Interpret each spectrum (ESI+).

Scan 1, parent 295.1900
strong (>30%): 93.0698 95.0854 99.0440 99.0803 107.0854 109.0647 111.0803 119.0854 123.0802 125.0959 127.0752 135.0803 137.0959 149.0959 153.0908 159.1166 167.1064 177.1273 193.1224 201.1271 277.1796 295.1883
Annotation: Likely formula C17H26O4 ([M+H]+, ion C17H27O4+). RT = 3.5 min

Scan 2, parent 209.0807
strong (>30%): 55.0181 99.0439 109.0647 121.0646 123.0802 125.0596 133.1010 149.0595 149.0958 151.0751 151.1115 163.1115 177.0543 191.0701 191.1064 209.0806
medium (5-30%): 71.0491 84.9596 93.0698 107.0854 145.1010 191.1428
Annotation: Ion formula C11H13O4+; adduct and structure open. RT = 3.6 min

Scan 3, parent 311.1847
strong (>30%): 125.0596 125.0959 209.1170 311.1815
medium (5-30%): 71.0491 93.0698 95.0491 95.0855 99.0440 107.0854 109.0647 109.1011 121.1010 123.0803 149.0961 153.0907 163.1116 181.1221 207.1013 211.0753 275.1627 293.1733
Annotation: Unknown. RT = 3.6 min

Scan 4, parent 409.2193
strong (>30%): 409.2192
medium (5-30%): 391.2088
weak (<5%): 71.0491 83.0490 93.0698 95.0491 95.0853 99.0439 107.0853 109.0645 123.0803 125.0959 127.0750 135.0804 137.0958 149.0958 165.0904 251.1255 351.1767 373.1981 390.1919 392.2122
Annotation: Likely formula C20H34O7 ([M+Na]+, ion C20H34NaO7+). RT = 3.6 min.
Ranked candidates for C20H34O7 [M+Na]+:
7% Rhodojaponin VI, CC1(O)CC23CC(O)C4(O)C(C(O)C(O)C4(C)C)C(C)(O)C2CCC1C3O
6% Kalmitoxin I, CC1(O)CC23C(O)C1CCC2C(C)(O)C1CC(O)C(C)(C)C1(O)C(O)C3O
87% something else

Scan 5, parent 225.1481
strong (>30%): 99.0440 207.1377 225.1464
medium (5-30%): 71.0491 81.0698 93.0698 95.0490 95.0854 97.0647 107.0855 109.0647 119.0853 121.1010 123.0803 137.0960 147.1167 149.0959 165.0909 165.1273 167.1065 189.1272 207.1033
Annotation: No confident match or formula. RT = 3.6 min

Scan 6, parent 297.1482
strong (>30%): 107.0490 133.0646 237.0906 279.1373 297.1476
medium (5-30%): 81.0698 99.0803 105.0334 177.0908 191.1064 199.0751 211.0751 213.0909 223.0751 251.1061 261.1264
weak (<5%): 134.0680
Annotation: Ion formula C19H21O3+; adduct and structure open. RT = 3.6 min

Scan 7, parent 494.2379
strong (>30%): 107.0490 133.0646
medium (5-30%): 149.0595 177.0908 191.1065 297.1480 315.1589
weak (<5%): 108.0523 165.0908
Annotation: Putatively 1,7-bis(4-hydroxyphenyl)-5-[(2R,3R,4S,5S,6R)-3,4,5-trihydroxy-6-(hydroxymethyl)oxan-2-yl]oxyheptan-3-one (C25H32O9, [M+NH4]+): c1cc(O)ccc1CCC(=O)CC(CCc1ccc(O)cc1)OC1OC(CO)C(O)C(O)C1O Stereochemistry is not determined. (Phenylpropanoids and polyketides > Diarylheptanoids). RT = 3.6 min

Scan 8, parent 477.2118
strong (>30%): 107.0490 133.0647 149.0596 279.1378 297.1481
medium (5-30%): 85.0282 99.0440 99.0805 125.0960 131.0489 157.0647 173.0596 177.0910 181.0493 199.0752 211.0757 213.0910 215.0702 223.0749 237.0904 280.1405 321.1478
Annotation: Likely formula C25H32O9 ([M+H]+, ion C25H33O9+). RT = 3.6 min

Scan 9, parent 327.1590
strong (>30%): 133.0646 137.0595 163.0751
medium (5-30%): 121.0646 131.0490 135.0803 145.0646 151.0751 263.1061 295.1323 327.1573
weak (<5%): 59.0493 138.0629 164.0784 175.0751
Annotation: Ion formula C20H23O4+; adduct and structure open. RT = 3.6 min.
Ranked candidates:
30% Secoisolariciresinol, COc1cc(CC(CO)C(CO)Cc2ccc(O)c(OC)c2)ccc1O as [M+H-2H2O]+
3% COc1ccc2c(c1)CC(C1COc3ccc(OC)cc3C1)CO2 as [M+H]+
67% something else

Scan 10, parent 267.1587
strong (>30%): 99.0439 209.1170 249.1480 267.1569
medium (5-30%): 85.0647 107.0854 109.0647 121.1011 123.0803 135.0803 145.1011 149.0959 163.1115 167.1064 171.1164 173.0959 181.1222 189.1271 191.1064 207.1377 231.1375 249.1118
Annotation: Not annotated. RT = 3.7 min

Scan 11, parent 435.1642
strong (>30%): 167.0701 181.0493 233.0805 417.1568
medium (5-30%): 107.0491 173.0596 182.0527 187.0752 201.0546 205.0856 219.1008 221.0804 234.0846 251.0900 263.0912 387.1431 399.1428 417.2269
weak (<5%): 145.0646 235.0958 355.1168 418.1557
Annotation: Likely formula C22H26O9 ([M+H]+, ion C22H27O9+). Class: Furanoid lignans. RT = 3.7 min.
Ranked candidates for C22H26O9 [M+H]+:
45% Ciwujiatone, COc1cc(C(=O)C2COC(c3cc(OC)c(O)c(OC)c3)C2CO)cc(OC)c1O
3% COc1cc(C2OCC3C2COC3(O)c2cc(OC)c(O)c(OC)c2)cc(OC)c1O (in silico)
52% something else

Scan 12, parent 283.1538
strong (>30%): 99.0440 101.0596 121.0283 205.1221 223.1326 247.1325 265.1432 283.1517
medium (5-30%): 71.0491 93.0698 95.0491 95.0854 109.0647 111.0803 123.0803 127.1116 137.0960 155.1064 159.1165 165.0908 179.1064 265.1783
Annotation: No confident match or formula. RT = 3.7 min

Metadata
Source given for the study: built environment
Instrument: Q Exactive
Study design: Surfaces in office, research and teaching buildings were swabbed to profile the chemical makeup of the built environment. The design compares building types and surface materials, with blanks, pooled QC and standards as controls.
This injection: extract: 50% ethanol; surface location: buildingMap; material: metal surface swab; method: C18 positive ESI Q Exactive Plus; setting: office building
Dataset: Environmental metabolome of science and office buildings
Keywords: built environment
